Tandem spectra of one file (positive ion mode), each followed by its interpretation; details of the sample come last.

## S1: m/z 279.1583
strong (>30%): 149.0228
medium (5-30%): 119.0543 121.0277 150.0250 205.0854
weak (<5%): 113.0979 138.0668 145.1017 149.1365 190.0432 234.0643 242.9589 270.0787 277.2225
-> Likely formula C16H22O4 ([M+H]+, ion C16H23O4+). Likely class: Benzene and substituted derivatives. (p = 0.92). Elutes at 1.4 min.
Peaks: 205.0854 C12H13O3+ | 149.0228 C8H5O3+ | 121.0277 C7H5O2+
Chance of each structure for C16H22O4 [M+H]+: Dibutyl phthalate, CCCCOC(=O)c1ccccc1C(=O)OCCCC, p=0.19 | Diisobutyl phthalate, CC(C)COC(=O)c1ccccc1C(=O)OCC(C)C, p=0.06 | none of these, p=0.75

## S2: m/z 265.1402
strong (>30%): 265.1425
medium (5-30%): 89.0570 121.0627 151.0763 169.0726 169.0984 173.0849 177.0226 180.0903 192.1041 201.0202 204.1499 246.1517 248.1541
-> No confident match or formula. Elutes at 1.6 min.

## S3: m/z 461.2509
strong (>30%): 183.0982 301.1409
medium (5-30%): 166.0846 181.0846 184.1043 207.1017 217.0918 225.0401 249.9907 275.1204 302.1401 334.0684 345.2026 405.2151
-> No annotation. Elutes at 1.6 min.

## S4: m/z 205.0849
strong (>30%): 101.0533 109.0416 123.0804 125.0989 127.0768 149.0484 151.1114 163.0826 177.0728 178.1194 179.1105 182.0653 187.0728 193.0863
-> Unknown. Elutes at 1.7 min.

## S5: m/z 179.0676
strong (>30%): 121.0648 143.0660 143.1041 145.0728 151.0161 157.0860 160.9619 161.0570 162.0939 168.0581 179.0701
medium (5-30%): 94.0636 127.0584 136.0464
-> Unknown. Elutes at 1.8 min.

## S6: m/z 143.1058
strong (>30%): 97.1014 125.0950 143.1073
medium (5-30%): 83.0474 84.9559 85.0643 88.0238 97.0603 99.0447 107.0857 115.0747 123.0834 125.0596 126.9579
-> Likely formula C8H14O2 ([M+H]+, ion C8H15O2+). (p = 0.93). Elutes at 1.9 min.
Peaks: 143.1073 C8H15O2+ (precursor) | 125.0950 C8H13O+ | 115.0747 C6H11O2+ | 107.0857 C8H11+ | 99.0447 C5H7O2+ | 97.1014 C7H13+ | 85.0643 C5H9O+
Chance of each structure for C8H14O2 [M+H]+: gamma-Octanolactone, CCCCC1CCC(=O)O1, p=0.09 | 3,6-Octanedione, CCC(=O)CCC(=O)CC, p=0.04 | 6-methylheptane-2,5-dione, CC(=O)CCC(=O)C(C)C, p=0.04 | 3-methylheptane-2,6-dione, CC(=O)CCC(C)C(C)=O, p=0.03 | 2,5-Octanedione, CCCC(=O)CCC(C)=O, p=0.03 | none of these, p=0.77

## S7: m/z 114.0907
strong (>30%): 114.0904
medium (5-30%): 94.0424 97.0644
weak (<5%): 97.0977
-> Composition C6H12NO+; not identified further. (p = 0.99). Elutes at 2.0 min.
Peaks: 114.0904 C6H12NO+ (precursor) | 97.0644 C6H9O+

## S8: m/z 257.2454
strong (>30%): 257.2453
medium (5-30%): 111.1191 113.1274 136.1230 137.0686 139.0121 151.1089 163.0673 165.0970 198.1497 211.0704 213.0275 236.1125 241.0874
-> No annotation. Elutes at 2.1 min.

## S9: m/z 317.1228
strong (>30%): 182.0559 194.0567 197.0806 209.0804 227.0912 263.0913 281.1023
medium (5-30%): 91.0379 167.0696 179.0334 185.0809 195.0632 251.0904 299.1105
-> Composition C14H21O8+; not identified further. May be an in-source fragment. (p = 1.00). Elutes at 2.7 min.
Peaks: 281.1023 C14H17O6+ | 263.0913 C14H15O5+ | 251.0904 C13H15O5+ | 227.0912 C11H15O5+ | 209.0804 C11H13O4+ | 197.0806 C10H13O4+ | 194.0567 C10H10O4+• | 185.0809 C9H13O4+ | 167.0696 C9H11O3+

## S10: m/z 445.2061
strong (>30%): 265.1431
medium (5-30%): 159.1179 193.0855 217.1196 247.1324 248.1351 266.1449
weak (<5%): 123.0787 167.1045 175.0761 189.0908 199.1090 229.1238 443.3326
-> [M+H]+ of C21H32O10; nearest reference CC(C=CC1(O)C2(C)COC1(C)CC(OC1OC(CO)C(O)C(O)C1O)C2)=CC(=O)O, or a close isomer. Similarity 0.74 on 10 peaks. Elutes at 2.8 min.
Peaks: 265.1431 C15H21O4+ | 247.1324 C15H19O3+ | 229.1238 C15H17O2+ | 193.0855 C11H13O3+

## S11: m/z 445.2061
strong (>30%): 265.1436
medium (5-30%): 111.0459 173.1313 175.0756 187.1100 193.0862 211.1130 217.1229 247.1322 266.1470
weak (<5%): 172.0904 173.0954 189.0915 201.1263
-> Level 3: C21H32O10 | [M+H]+ | CC(C=CC1(O)C2(C)COC1(C)CC(OC1OC(CO)C(O)C(O)C1O)C2)=CC(=O)O or isomer. Elutes at 2.8 min.
Peaks: 265.1436 C15H21O4+ | 247.1322 C15H19O3+ | 217.1229 C14H17O2+ | 211.1130 C15H15O+ | 201.1263 C14H17O+ | 193.0862 C11H13O3+ | 189.0915 C12H13O2+ | 175.0756 C11H11O2+ | 173.1313 C13H17+ | 173.0954 C12H13O+

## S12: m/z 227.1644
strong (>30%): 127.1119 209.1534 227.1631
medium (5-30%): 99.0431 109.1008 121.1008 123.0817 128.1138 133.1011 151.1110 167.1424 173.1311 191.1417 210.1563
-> Composition C13H23O3+; not identified further. (p = 1.00). Elutes at 3.2 min.
Peaks: 227.1631 C13H23O3+ (precursor) | 209.1534 C13H21O2+ | 167.1424 C11H19O+ | 151.1110 C10H15O+ | 133.1011 C10H13+ | 127.1119 C8H15O+ | 121.1008 C9H13+ | 109.1008 C8H13+ | 99.0431 C5H7O2+

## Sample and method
Listed for the study as a whole: Homo sapiens, environmental samples
MS platform: maXis
Preparation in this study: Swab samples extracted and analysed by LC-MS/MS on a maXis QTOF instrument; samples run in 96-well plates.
Material: house wall surface
Study: Amazon skin and environmental samples
